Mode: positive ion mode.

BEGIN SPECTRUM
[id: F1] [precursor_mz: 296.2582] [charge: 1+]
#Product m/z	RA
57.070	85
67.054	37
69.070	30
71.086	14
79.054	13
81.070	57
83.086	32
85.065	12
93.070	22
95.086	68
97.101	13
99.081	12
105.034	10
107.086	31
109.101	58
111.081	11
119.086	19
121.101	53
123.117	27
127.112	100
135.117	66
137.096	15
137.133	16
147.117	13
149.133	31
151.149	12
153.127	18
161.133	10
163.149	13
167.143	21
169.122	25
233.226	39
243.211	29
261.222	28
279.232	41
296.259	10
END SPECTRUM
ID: Composition C18H34NO2+; not identified further. Estimated probability 1.00. Retention time: 17.5 min.
Assigned peaks: 296.259 C18H34NO2+ (precursor); 279.232 C18H31O2+; 261.222 C18H29O+; 243.211 C18H27+; 233.226 C17H29+; 169.122 C10H17O2+; 167.143 C11H19O+; 163.149 C12H19+; 161.133 C12H17+; 153.127 C10H17O+; 151.149 C11H19+; 149.133 C11H17+; 147.117 C11H15+; 137.133 C10H17+; 137.096 C9H13O+; 135.117 C10H15+; 127.112 C8H15O+; 123.117 C9H15+; 121.101 C9H13+; 119.086 C9H11+; 111.081 C7H11O+; 109.101 C8H13+; 107.086 C8H11+; 105.034 C7H5O+; 99.081 C6H11O+; 97.101 C7H13+; 95.086 C7H11+; 93.070 C7H9+; 85.065 C5H9O+; 83.086 C6H11+; 81.070 C6H9+; 79.054 C6H7+; 71.086 C5H11+; 69.070 C5H9+; 67.054 C5H7+; 57.070 C4H9+

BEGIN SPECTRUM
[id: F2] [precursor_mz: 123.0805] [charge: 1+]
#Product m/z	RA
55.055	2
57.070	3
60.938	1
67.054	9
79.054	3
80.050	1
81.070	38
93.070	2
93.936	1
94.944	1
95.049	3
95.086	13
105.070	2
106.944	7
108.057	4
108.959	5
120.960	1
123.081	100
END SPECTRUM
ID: Composition C8H11O+; not identified further. Class: Phenols. Estimated probability 1.00. Retention time: 17.6 min.
Assigned peaks: 123.081 C8H11O+ (precursor); 108.057 C7H8O+•; 105.070 C8H9+; 95.086 C7H11+; 95.049 C6H7O+; 93.070 C7H9+; 81.070 C6H9+; 79.054 C6H7+; 67.054 C5H7+; 57.070 C4H9+; 55.055 C4H7+

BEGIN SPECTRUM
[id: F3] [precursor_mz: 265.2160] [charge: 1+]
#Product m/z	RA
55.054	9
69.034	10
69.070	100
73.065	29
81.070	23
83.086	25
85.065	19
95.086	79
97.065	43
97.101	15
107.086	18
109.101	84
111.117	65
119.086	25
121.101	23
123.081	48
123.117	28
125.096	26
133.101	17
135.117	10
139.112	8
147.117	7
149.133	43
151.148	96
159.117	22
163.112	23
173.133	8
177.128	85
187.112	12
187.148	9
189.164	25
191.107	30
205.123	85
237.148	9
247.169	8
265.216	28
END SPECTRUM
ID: Composition C17H29O2+; not identified further. Estimated probability 1.00. Retention time: 17.6 min.
Assigned peaks: 265.216 C17H29O2+ (precursor); 189.164 C14H21+; 187.148 C14H19+; 177.128 C12H17O+; 163.112 C11H15O+; 151.148 C11H19+; 149.133 C11H17+; 147.117 C11H15+; 139.112 C9H15O+; 135.117 C10H15+; 133.101 C10H13+; 125.096 C8H13O+; 123.117 C9H15+; 123.081 C8H11O+; 121.101 C9H13+; 119.086 C9H11+; 111.117 C8H15+; 109.101 C8H13+; 107.086 C8H11+; 97.101 C7H13+; 97.065 C6H9O+; 95.086 C7H11+; 85.065 C5H9O+; 83.086 C6H11+; 81.070 C6H9+; 73.065 C4H9O+; 69.070 C5H9+; 69.034 C4H5O+; 55.054 C4H7+

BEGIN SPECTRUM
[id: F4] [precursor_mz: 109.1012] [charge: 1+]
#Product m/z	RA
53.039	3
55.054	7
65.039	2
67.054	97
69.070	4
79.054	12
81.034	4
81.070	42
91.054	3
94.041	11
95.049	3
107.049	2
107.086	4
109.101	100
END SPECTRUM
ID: Composition C8H13+; not identified further. Estimated probability 1.00. Retention time: 17.6 min.
Assigned peaks: 109.101 C8H13+ (precursor); 81.070 C6H9+; 79.054 C6H7+; 69.070 C5H9+; 67.054 C5H7+; 55.054 C4H7+

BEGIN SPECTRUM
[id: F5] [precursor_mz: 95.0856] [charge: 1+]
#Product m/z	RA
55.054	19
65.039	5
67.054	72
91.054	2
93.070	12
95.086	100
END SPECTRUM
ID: Composition C7H11+; not identified further. Estimated probability 1.00. Retention time: 17.6 min.
Assigned peaks: 95.086 C7H11+ (precursor); 67.054 C5H7+; 65.039 C5H5+; 55.054 C4H7+

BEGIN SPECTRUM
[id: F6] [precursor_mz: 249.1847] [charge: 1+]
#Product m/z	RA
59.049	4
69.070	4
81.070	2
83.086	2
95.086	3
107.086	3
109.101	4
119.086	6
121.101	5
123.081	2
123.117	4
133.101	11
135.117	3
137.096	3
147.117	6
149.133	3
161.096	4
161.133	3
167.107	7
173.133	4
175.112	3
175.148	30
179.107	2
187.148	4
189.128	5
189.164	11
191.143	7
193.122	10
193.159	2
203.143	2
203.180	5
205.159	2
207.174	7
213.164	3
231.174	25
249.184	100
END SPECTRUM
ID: No annotation. Retention time: 17.7 min.

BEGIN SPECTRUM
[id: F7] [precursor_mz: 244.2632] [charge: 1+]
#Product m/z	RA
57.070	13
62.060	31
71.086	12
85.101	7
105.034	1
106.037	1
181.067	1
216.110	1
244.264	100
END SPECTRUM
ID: Ion C15H34NO+, likely [M+H]+ of C15H33NO; structure open. Estimated probability 0.99. Retention time: 17.7 min.
Possible structures for C15H33NO [M+H]+ (probability): 2-(tridecan-2-ylamino)ethanol, CCCCCCCCCCCC(C)NCCO 16%; none of these 84%
Assigned peaks: 244.264 C15H34NO+ (precursor); 85.101 C6H13+; 71.086 C5H11+; 62.060 C2H8NO+; 57.070 C4H9+

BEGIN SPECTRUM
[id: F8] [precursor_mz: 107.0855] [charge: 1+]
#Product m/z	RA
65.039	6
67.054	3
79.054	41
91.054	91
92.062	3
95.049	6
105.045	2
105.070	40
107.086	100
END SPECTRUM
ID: Composition C8H11+; not identified further. Estimated probability 1.00. Retention time: 17.7 min.
Assigned peaks: 107.086 C8H11+ (precursor); 91.054 C7H7+; 79.054 C6H7+; 65.039 C5H5+

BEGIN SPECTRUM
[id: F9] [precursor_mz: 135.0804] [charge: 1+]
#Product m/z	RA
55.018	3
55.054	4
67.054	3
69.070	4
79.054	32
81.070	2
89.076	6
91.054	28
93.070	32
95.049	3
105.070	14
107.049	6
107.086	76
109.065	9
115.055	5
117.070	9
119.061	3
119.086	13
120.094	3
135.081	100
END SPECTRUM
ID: Composition C9H11O+; not identified further. Estimated probability 1.00. Retention time: 17.7 min.
Assigned peaks: 135.081 C9H11O+ (precursor); 117.070 C9H9+; 109.065 C7H9O+; 107.086 C8H11+; 107.049 C7H7O+; 105.070 C8H9+; 95.049 C6H7O+; 93.070 C7H9+; 91.054 C7H7+; 79.054 C6H7+; 69.070 C5H9+; 67.054 C5H7+; 55.054 C4H7+

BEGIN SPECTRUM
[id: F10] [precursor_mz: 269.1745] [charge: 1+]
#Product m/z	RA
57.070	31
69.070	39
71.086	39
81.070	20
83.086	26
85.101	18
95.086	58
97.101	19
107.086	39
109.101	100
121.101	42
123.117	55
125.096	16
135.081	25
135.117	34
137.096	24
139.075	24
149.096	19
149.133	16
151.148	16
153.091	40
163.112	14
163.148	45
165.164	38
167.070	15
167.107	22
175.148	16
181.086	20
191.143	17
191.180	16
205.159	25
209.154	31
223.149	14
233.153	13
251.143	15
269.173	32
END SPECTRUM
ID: Composition C15H25O4+; not identified further. Estimated probability 1.00. Retention time: 17.7 min.
Assigned peaks: 269.173 C15H25O4+ (precursor); 233.153 C15H21O2+; 209.154 C13H21O2+; 205.159 C14H21O+; 191.180 C14H23+; 191.143 C13H19O+; 181.086 C10H13O3+; 175.148 C13H19+; 167.107 C10H15O2+; 167.070 C9H11O3+; 165.164 C12H21+; 163.148 C12H19+; 163.112 C11H15O+; 153.091 C9H13O2+; 151.148 C11H19+; 149.133 C11H17+; 149.096 C10H13O+; 139.075 C8H11O2+; 137.096 C9H13O+; 135.117 C10H15+; 135.081 C9H11O+; 125.096 C8H13O+; 123.117 C9H15+; 121.101 C9H13+; 109.101 C8H13+; 107.086 C8H11+; 97.101 C7H13+; 95.086 C7H11+; 85.101 C6H13+; 83.086 C6H11+; 81.070 C6H9+; 71.086 C5H11+; 69.070 C5H9+; 57.070 C4H9+

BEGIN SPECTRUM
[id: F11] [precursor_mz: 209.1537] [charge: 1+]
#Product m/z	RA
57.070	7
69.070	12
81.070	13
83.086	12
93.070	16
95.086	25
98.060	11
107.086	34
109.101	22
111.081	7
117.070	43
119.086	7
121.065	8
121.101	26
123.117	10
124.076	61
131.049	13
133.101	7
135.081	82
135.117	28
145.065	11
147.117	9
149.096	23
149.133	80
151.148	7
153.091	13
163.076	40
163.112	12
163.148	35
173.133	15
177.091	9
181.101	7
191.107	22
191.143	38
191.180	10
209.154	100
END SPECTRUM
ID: Composition C13H21O2+; not identified further. Estimated probability 1.00. Retention time: 17.7 min.
Assigned peaks: 209.154 C13H21O2+ (precursor); 191.143 C13H19O+; 173.133 C13H17+; 163.148 C12H19+; 163.112 C11H15O+; 153.091 C9H13O2+; 151.148 C11H19+; 149.133 C11H17+; 149.096 C10H13O+; 147.117 C11H15+; 135.117 C10H15+; 135.081 C9H11O+; 133.101 C10H13+; 123.117 C9H15+; 121.101 C9H13+; 121.065 C8H9O+; 119.086 C9H11+; 111.081 C7H11O+; 109.101 C8H13+; 107.086 C8H11+; 95.086 C7H11+; 93.070 C7H9+; 83.086 C6H11+; 81.070 C6H9+; 69.070 C5H9+; 57.070 C4H9+

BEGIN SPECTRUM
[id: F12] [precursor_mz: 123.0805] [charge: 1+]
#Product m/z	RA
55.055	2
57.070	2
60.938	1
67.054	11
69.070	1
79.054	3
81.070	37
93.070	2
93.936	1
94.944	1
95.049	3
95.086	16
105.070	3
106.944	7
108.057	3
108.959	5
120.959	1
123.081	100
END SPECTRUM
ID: Ion C8H11O+, likely [M+H]+ of C8H10O; structure open. Class: Phenols. Estimated probability 0.97. Retention time: 17.8 min.
Possible structures for C8H10O [M+H]+ (probability): 3,4-Xylenol, Cc1ccc(O)cc1C 6%; 2-Methylbenzyl alcohol, Cc1ccccc1CO 4%; 2,4-dimethylphenol, Cc1ccc(O)c(C)c1 4%; 4-Ethylphenol, CCc1ccc(O)cc1 4%; 2,6-Xylenol, Cc1cccc(C)c1O 4%; none of these 78%
Assigned peaks: 123.081 C8H11O+ (precursor); 105.070 C8H9+; 95.086 C7H11+; 95.049 C6H7O+; 93.070 C7H9+; 81.070 C6H9+; 79.054 C6H7+; 67.054 C5H7+; 57.070 C4H9+; 55.055 C4H7+

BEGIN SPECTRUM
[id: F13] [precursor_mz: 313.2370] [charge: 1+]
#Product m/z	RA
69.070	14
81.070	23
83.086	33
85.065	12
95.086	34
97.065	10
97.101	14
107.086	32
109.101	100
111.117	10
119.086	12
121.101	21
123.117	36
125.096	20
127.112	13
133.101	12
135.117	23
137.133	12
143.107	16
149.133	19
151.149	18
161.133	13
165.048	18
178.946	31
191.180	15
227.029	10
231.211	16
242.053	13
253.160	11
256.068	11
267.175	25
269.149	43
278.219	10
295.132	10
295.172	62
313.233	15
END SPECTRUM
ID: Composition C18H33O4+; not identified further. Estimated probability 0.99. Retention time: 17.8 min.
Assigned peaks: 231.211 C17H27+; 191.180 C14H23+; 161.133 C12H17+; 151.149 C11H19+; 149.133 C11H17+; 143.107 C8H15O2+; 137.133 C10H17+; 135.117 C10H15+; 133.101 C10H13+; 127.112 C8H15O+; 125.096 C8H13O+; 123.117 C9H15+; 121.101 C9H13+; 119.086 C9H11+; 111.117 C8H15+; 109.101 C8H13+; 107.086 C8H11+; 97.101 C7H13+; 97.065 C6H9O+; 95.086 C7H11+; 85.065 C5H9O+; 83.086 C6H11+; 81.070 C6H9+; 69.070 C5H9+

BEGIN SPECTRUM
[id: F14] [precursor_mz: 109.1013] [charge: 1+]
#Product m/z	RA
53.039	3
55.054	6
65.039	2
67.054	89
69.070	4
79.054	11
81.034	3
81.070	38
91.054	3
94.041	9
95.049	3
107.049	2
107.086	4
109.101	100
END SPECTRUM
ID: Composition C8H13+; not identified further. Estimated probability 1.00. Retention time: 17.8 min.
Assigned peaks: 109.101 C8H13+ (precursor); 81.070 C6H9+; 79.054 C6H7+; 69.070 C5H9+; 67.054 C5H7+; 55.054 C4H7+

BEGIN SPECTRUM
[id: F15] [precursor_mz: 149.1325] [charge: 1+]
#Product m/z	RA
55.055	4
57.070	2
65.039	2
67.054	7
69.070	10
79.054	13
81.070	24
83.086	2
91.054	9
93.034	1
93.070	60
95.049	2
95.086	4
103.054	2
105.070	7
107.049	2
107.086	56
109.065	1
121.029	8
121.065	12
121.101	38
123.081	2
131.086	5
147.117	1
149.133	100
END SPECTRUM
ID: Composition C11H17+; not identified further. Estimated probability 1.00. Retention time: 17.8 min.
Assigned peaks: 149.133 C11H17+ (precursor); 121.101 C9H13+; 107.086 C8H11+; 105.070 C8H9+; 95.086 C7H11+; 93.070 C7H9+; 91.054 C7H7+; 81.070 C6H9+; 79.054 C6H7+; 69.070 C5H9+; 67.054 C5H7+; 55.055 C4H7+

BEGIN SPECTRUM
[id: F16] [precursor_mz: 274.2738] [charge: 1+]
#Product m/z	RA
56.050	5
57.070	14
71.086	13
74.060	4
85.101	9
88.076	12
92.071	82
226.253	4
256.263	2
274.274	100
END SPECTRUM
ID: Ion C16H36NO2+, likely [M+H]+ of C16H35NO2; structure open. Estimated probability 0.76. Retention time: 17.8 min.
Assigned peaks: 274.274 C16H36NO2+ (precursor); 226.253 C15H32N+; 92.071 C3H10NO2+; 88.076 C4H10NO+; 85.101 C6H13+; 74.060 C3H8NO+; 71.086 C5H11+; 57.070 C4H9+; 56.050 C3H6N+

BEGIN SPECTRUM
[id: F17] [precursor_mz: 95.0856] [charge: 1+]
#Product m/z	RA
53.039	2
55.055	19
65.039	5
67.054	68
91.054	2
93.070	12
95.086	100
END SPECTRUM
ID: Composition C7H11+; not identified further. Estimated probability 1.00. Retention time: 17.8 min.
Assigned peaks: 95.086 C7H11+ (precursor); 67.054 C5H7+; 65.039 C5H5+; 55.055 C4H7+

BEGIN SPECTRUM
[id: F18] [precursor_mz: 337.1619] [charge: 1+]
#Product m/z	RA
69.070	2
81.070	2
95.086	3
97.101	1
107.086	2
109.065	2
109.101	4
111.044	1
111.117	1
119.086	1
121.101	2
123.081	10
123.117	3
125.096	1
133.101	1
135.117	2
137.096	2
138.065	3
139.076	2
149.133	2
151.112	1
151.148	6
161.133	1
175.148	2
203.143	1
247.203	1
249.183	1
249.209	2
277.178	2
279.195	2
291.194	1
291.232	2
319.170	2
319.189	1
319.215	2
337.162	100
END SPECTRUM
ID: Composition C16H26NaO6+; not identified further. This ion alone may not settle the call. Estimated probability 0.90. Retention time: 17.8 min.
Assigned peaks: 337.162 C16H26NaO6+ (precursor); 249.183 C14H26NaO2+; 203.143 C14H19O+; 175.148 C13H19+; 161.133 C12H17+; 151.148 C11H19+; 151.112 C10H15O+; 149.133 C11H17+; 139.076 C8H11O2+; 137.096 C9H13O+; 135.117 C10H15+; 133.101 C10H13+; 125.096 C8H13O+; 123.117 C9H15+; 123.081 C8H11O+; 121.101 C9H13+; 119.086 C9H11+; 111.117 C8H15+; 111.044 C6H7O2+; 109.101 C8H13+; 109.065 C7H9O+; 107.086 C8H11+; 97.101 C7H13+; 95.086 C7H11+; 81.070 C6H9+; 69.070 C5H9+

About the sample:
MS platform: Q Exactive HF
Study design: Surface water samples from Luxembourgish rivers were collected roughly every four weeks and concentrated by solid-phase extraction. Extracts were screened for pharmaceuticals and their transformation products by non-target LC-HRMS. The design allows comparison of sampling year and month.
Run details: setting: river, Luxembourg monitoring; material: river surface water; method: LC-HRMS Q Exactive HF, positive mode; extract: solid-phase extraction (HLB disk), acetonitrile/water 10:90
Data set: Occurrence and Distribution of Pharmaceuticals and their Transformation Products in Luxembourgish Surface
